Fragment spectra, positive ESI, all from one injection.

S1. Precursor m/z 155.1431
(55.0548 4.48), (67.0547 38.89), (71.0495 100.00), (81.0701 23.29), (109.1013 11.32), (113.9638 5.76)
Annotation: The ion is C10H19O+. (p = 1.00). RT 617 s.

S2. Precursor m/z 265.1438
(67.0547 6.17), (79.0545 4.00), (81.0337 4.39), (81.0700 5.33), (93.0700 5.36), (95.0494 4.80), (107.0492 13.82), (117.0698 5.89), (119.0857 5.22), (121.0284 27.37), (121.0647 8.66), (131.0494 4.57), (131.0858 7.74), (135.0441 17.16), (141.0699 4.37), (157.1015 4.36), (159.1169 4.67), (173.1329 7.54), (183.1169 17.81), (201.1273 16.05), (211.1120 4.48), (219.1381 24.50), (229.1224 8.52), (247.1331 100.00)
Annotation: Assigned ions: 247.1331 C15H19O3+, 219.1381 C14H19O2+, 121.0284 C7H5O2+. Likely formula C15H20O4 ([M+H]+, ion C15H21O4+). (p = 0.82). RT 624 s.

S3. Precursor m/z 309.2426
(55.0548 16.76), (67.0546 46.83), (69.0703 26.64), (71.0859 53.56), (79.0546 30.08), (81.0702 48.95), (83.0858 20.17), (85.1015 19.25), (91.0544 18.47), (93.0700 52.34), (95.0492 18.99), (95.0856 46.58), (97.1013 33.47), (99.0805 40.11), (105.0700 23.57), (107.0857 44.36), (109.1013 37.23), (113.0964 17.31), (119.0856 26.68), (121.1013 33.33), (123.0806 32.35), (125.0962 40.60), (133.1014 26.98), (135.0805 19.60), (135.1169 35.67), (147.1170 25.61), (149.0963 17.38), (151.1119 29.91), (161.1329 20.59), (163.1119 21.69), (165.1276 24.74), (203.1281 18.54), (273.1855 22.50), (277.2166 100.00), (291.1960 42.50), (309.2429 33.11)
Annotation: Fragments: 277.2166 C18H29O2+, 71.0859 C5H11+. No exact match. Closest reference: FA 18:3;O ([M+H]+ 295.2268), shifted by +14.0157 (+CH2). So [M+H]+ of C19H32O3. The scaffold is a hypothesis. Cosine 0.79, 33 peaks. RT 618 s.

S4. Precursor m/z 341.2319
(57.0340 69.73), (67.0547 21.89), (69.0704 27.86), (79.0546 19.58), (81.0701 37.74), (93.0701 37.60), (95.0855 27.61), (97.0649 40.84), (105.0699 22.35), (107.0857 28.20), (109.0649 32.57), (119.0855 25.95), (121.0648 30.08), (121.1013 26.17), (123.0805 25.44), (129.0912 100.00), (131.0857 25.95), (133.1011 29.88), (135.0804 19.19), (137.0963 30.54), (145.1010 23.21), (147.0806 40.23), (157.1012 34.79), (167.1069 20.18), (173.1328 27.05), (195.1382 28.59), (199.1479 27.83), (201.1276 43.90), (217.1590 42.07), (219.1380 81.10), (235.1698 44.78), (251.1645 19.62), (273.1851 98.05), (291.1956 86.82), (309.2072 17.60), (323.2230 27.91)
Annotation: The ion is C19H33O5+. (p = 0.96). RT 615 s.

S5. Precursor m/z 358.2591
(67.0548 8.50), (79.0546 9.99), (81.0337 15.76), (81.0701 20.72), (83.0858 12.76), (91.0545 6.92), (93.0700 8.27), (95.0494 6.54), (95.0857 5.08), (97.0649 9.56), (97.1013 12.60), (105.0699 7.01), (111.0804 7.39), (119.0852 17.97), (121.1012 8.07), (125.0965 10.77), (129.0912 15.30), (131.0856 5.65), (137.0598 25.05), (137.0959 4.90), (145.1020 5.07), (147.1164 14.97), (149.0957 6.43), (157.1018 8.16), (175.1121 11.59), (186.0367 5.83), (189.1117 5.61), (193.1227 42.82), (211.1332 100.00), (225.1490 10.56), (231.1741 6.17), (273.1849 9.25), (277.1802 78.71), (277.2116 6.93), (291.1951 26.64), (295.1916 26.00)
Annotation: The ion is C19H36NO5+. (p = 0.93). RT 619 s.

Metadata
Source: Bacteroides thetaiotaomicron
MS platform: Q Exactive
Sample metadata: medium: PSB; extract: C18 SPE, methanol-water (1:1); strain: VPI-5482; method: C18 reverse phase, positive mode, Q Exactive; time: 0 h; treatment: Pickles extract
Project: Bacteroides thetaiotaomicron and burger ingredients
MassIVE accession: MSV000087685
